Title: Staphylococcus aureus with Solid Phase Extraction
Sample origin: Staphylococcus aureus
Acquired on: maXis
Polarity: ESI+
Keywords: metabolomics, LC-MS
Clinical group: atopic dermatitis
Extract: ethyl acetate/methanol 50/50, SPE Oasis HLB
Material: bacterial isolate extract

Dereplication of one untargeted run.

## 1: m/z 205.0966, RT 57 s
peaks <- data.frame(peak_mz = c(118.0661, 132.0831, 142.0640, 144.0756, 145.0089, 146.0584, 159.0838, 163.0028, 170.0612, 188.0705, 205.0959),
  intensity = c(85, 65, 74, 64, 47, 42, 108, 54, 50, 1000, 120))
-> [M+H]+ of C11H12N2O2. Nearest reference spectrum Tryptophan, NC(Cc1c[nH]c2ccccc12)C(=O)O; the fit is partial, so an isomer is as likely. The spectrum does not separate it from O=C(O)CNCc1c[nH]c2ccccc12.
Peak formulas, by exact mass: 205.0959 C11H13N2O2+ precursor | 188.0705 C11H10NO2+ loss of NH3 | 170.0612 C11H8NO+ loss of H2O + NH3 | 146.0584 C9H8NO+ loss of C2H5NO | 118.0661 C8H8N+ loss of C3H5NO2

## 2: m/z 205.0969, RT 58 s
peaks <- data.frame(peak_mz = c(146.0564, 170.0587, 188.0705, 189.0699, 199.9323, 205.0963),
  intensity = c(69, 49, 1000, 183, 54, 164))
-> Tryptophan, NC(Cc1c[nH]c2ccccc12)C(=O)O; C11H12N2O2, [M+H]+. No standard was run. Likely class: Indoles and derivatives. (p = 0.96).
Candidates for C11H12N2O2 [M+H]+, with the chance of each: 96% Tryptophan, NC(Cc1c[nH]c2ccccc12)C(=O)O | 4% none of these
Peak formulas, by exact mass: 205.0963 C11H13N2O2+ precursor | 188.0705 C11H10NO2+ loss of NH3 | 170.0587 C11H8NO+ loss of H2O + NH3

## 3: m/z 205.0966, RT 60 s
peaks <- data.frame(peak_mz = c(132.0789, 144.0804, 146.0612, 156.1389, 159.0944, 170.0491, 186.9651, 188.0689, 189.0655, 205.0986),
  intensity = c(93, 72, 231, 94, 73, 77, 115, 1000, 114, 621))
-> Tryptophan, C11H12N2O2, [M+H]+, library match (level 2). SMILES NC(Cc1c[nH]c2ccccc12)C(=O)O Ambiguous: O=C(O)CNCc1c[nH]c2ccccc12 fits too.
Peak formulas, by exact mass: 205.0986 C11H13N2O2+ precursor | 188.0689 C11H10NO2+ loss of NH3 | 146.0612 C9H8NO+ loss of C2H5NO | 144.0804 C10H10N+ loss of CH3NO2 | 132.0789 C9H10N+ loss of C2H3NO2

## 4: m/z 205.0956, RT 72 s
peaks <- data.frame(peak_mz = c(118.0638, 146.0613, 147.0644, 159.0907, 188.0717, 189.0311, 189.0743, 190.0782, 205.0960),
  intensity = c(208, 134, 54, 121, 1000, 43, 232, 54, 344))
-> The ion is C11H13N2O2+. Likely class: Indoles and derivatives. (p = 0.98).
Peak formulas, by exact mass: 205.0960 C11H13N2O2+ precursor | 188.0717 C11H10NO2+ loss of NH3 | 159.0907 C10H11N2+ loss of CH2O2 | 146.0613 C9H8NO+ loss of C2H5NO | 118.0638 C8H8N+ loss of C3H5NO2

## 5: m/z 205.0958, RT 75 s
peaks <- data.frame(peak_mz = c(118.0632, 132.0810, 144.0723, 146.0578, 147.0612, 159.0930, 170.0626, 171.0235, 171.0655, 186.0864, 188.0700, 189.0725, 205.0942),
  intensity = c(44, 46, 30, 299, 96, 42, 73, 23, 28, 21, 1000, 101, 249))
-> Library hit: Tryptophan; C11H12N2O2; [M+H]+; NC(Cc1c[nH]c2ccccc12)C(=O)O. The isomer O=C(O)CNCc1c[nH]c2ccccc12 fits about as well.
Peak formulas, by exact mass: 205.0942 C11H13N2O2+ precursor | 188.0700 C11H10NO2+ loss of NH3 | 146.0578 C9H8NO+ loss of C2H5NO | 132.0810 C9H10N+ loss of C2H3NO2 | 118.0632 C8H8N+ loss of C3H5NO2

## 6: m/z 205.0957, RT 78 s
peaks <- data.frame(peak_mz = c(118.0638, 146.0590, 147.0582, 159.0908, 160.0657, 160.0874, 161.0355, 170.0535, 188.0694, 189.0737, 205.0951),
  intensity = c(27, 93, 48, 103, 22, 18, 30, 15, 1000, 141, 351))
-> The ion is C11H13N2O2+. Likely class: Indoles and derivatives. (p = 1.00).
Peak formulas, by exact mass: 205.0951 C11H13N2O2+ precursor | 188.0694 C11H10NO2+ loss of NH3 | 159.0908 C10H11N2+ loss of CH2O2 | 146.0590 C9H8NO+ loss of C2H5NO

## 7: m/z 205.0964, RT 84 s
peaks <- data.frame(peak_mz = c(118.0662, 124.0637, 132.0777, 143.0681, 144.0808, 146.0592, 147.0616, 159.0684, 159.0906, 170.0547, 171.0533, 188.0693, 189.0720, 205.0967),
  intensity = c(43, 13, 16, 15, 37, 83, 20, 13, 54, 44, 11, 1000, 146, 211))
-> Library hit: Tryptophan; C11H12N2O2; [M+H]+; C(=O)(O)C(N)Cc1c[nH]c2ccccc12. Ambiguous: O=C(O)CNCc1c[nH]c2ccccc12 fits too.
Peak formulas, by exact mass: 205.0967 C11H13N2O2+ precursor | 188.0693 C11H10NO2+ loss of NH3 | 159.0906 C10H11N2+ loss of CH2O2 | 146.0592 C9H8NO+ loss of C2H5NO | 144.0808 C10H10N+ loss of CH3NO2 | 118.0662 C8H8N+ loss of C3H5NO2

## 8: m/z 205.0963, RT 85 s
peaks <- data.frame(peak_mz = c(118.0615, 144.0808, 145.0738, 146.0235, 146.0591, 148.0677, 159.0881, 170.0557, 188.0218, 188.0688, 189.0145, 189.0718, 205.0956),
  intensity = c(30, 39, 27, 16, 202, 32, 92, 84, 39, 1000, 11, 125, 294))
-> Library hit: Tryptophan; C11H12N2O2; [M+H]+; NC(Cc1c[nH]c2ccccc12)C(=O)O. Alternative with the same formula: O=C(O)CNCc1c[nH]c2ccccc12.
Peak formulas, by exact mass: 205.0956 C11H13N2O2+ precursor | 188.0688 C11H10NO2+ loss of NH3 | 146.0591 C9H8NO+ loss of C2H5NO | 144.0808 C10H10N+ loss of CH3NO2

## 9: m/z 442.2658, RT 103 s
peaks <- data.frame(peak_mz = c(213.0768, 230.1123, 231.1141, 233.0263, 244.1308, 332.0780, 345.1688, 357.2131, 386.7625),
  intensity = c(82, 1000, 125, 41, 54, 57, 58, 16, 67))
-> Ion C20H36N5O6+, likely [M+H]+ of C20H35N5O6; structure open. (p = 0.92).
Candidates for C20H35N5O6 [M+H]+, with the chance of each: 8% CCC(C)C(N)C(=O)NC(C(=O)N1CCCC1C(=O)NC(CC(N)=O)C(=O)O)C(C)C (in silico) | 4% CC(C)CC(N)C(=O)NC(C(=O)N1CCCC1C(=O)NC(CC(N)=O)C(=O)O)C(C)C (in silico) | 88% none of these
Peak formulas, by exact mass: 244.1308 C10H18N3O4+ | 230.1123 C9H16N3O4+

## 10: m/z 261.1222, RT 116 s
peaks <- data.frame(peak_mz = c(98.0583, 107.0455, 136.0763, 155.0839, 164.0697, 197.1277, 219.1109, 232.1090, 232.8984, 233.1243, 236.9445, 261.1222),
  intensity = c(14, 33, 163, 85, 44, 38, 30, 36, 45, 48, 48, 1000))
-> [M+H]+ of C14H16N2O3: cyclo(tyrosyl-prolyl), O=C1NC(Cc2ccc(O)cc2)C(=O)N2CCCC12, or an isomer much like it. (p = 0.98).
Candidates for C14H16N2O3 [M+H]+, with the chance of each: 98% cyclo(tyrosyl-prolyl), O=C1NC(Cc2ccc(O)cc2)C(=O)N2CCCC12 | 2% none of these
Peak formulas, by exact mass: 261.1222 C14H17N2O3+ precursor | 219.1109 C12H15N2O2+ loss of C2H2O | 164.0697 C9H10NO2+ loss of C5H7NO | 155.0839 C12H11+ | 136.0763 C8H10NO+ | 107.0455 C2H7N2O3+ | 98.0583 C5H8NO+

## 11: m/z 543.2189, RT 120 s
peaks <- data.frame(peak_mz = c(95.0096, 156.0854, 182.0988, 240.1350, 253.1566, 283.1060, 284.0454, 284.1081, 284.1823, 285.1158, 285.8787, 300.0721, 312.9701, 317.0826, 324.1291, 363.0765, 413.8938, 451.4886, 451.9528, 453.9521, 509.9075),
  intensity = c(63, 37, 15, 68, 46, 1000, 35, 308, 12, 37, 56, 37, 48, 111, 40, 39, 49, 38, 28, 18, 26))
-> The ion is C28H32N4NaO6+. (p = 0.98).
Peak formulas, by exact mass: 324.1291 C16H19N3NaO3+ | 95.0096 C3H4NaO2+

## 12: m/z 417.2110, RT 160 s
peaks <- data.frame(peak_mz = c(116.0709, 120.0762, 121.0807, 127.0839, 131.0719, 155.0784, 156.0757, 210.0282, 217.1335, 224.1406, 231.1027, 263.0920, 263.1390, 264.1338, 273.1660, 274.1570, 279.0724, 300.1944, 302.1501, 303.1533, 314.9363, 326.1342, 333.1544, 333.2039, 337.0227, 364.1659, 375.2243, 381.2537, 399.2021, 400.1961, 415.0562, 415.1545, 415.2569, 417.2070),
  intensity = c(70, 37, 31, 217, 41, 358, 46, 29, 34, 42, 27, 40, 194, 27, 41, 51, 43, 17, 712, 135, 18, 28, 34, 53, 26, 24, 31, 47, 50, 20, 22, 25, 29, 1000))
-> Ion C21H29N4O5+, likely [M+H]+ of C21H28N4O5; structure open. (p = 0.96).
Candidates for C21H28N4O5 [M+H]+, with the chance of each: 16% NCC(=O)N1CCCC1C(=O)NC(Cc1ccccc1)C(=O)N1CCCC1C(=O)O (in silico) | 84% none of these
Peak formulas, by exact mass: 417.2070 C21H29N4O5+ precursor | 399.2021 C21H27N4O4+ loss of H2O | 333.1544 C16H21N4O4+ loss of C5H8O | 302.1501 C16H20N3O3+ | 279.0724 C11H11N4O5+ | 273.1660 C14H25O5+ | 263.0920 C14H15O5+ | 217.1335 C13H17N2O+ | 156.0757 C6H10N3O2+ | 120.0762 C3H10N3O2+ | 116.0709 C5H10NO2+

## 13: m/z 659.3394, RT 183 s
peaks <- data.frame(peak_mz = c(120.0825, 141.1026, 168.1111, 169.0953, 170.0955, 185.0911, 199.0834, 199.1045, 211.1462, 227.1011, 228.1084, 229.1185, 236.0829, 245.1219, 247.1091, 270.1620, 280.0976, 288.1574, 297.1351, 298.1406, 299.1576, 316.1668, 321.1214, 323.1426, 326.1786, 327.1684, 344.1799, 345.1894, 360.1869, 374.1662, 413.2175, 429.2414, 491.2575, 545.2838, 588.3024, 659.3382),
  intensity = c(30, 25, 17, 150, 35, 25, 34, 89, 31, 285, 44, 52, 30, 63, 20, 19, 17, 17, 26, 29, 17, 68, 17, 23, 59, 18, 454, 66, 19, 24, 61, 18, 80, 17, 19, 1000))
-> Ion C32H47N6O9+, likely [M+H]+ of C32H46N6O9; structure open. Likely class: Carboxylic acids and derivatives. (p = 0.94).
Candidates for C32H46N6O9 [M+H]+, with the chance of each: 22% CC(N)C(=O)N1CCCC1C(=O)NC(Cc1ccccc1)C(=O)N1CCCC1C(=O)NC(CCC(=O)O)C(=O)NC(C(=O)O)C(C)C (in silico) | 78% none of these
Peak formulas, by exact mass: 659.3382 C32H47N6O9+ precursor | 588.3024 C29H42N5O8+ loss of C3H5NO | 236.0829 C14H10N3O+ | 211.1462 C16H19+ | 199.1045 C4H15N4O5+ | 185.0911 C8H13N2O3+ | 170.0955 C12H12N+ | 141.1026 C7H13N2O+

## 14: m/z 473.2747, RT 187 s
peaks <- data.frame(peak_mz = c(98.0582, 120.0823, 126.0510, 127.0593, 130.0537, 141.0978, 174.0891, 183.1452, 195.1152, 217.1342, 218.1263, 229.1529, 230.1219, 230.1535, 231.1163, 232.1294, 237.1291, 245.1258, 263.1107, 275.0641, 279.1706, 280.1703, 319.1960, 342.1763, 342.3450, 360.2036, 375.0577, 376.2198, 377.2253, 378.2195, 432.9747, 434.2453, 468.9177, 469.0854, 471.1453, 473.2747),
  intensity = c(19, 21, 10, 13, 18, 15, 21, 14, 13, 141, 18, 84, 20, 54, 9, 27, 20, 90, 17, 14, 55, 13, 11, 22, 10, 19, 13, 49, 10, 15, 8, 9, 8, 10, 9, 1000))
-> Ion C25H37N4O5+, likely [M+H]+ of C25H36N4O5; structure open. (p = 0.92).
Peak formulas, by exact mass: 473.2747 C25H37N4O5+ precursor | 378.2195 C23H28N3O2+ loss of C2H9NO3 | 376.2198 C20H30N3O4+ loss of C5H7NO | 360.2036 C23H26N3O+ | 342.1763 C19H24N3O3+ | 319.1960 C13H27N4O5+ | 280.1703 C19H22NO+ | 275.0641 C13H11N2O5+ | 263.1107 C12H15N4O3+ | 237.1291 C17H17O+ | 232.1294 C9H18N3O4+ | 231.1163 C18H15+ | 230.1535 C15H20NO+ | 229.1529 C11H21N2O3+ | 218.1263 C12H16N3O+ | 217.1342 C13H17N2O+ | 195.1152 C15H15+ | 127.0593 C4H7N4O+

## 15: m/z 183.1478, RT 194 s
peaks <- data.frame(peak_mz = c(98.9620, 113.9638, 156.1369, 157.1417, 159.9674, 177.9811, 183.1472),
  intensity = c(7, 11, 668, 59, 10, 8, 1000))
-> Ion C10H19N2O+, likely [M+H]+ of C10H18N2O; structure open. (p = 0.99).
Peak formulas, by exact mass: 183.1472 C10H19N2O+ precursor | 156.1369 C9H18NO+ loss of HCN

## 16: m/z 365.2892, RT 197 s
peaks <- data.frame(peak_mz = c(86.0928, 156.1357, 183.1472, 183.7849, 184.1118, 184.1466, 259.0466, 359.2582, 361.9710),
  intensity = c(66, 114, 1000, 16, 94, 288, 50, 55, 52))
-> The ion is C20H37N4O2+. (p = 0.97).
Peak formulas, by exact mass: 184.1118 C13H14N+ | 183.1472 C10H19N2O+

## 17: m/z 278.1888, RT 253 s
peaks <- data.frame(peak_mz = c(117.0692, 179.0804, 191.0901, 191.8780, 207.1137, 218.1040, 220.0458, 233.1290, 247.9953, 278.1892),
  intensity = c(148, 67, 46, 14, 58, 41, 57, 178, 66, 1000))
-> The ion is C20H24N+. (p = 1.00).
Peak formulas, by exact mass: 278.1892 C20H24N+ precursor | 233.1290 C18H17+ loss of C2H7N | 207.1137 C16H15+ loss of C4H9N | 117.0692 C9H9+

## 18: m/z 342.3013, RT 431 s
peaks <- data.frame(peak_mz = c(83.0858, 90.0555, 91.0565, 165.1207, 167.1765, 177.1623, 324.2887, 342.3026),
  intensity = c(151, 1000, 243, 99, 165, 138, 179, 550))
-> Ion C20H40NO3+, likely [M+H]+ of C20H39NO3; structure open. (p = 0.72).
Peak formulas, by exact mass: 342.3026 C20H40NO3+ precursor | 324.2887 C20H38NO2+ loss of H2O | 177.1623 C13H21+ | 90.0555 C3H8NO2+ | 83.0858 C6H11+

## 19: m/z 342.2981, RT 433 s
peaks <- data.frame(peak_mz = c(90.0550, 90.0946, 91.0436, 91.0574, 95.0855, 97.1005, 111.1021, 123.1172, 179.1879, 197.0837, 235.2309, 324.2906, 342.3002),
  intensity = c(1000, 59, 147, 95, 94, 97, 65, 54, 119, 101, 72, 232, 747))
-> Ion C20H40NO3+, likely [M+H]+ of C20H39NO3; structure open. Likely class: Carboxylic acids and derivatives. (p = 0.93).
Peak formulas, by exact mass: 342.3002 C20H40NO3+ precursor | 324.2906 C20H38NO2+ loss of H2O | 123.1172 C9H15+ | 97.1005 C7H13+ | 95.0855 C7H11+ | 90.0550 C3H8NO2+

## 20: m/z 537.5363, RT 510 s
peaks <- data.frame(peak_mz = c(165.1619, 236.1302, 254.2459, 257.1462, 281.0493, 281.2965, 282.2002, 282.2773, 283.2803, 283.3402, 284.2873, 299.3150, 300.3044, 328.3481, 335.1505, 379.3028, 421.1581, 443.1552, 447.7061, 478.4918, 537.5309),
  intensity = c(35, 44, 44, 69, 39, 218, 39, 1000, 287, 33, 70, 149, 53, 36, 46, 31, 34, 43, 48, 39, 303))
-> Ion C34H69N2O2+, likely [M+H]+ of C34H68N2O2; structure open. (p = 0.94).
Candidates for C34H68N2O2 [M+H]+, with the chance of each: 50% N-[2-(hexadecanoylamino)ethyl]hexadecanamide, CCCCCCCCCCCCCCCC(=O)NCCNC(=O)CCCCCCCCCCCCCCC | 50% none of these
Peak formulas, by exact mass: 537.5309 C34H69N2O2+ precursor | 282.2773 C18H36NO+ | 281.2965 C18H37N2+ | 254.2459 C16H32NO+
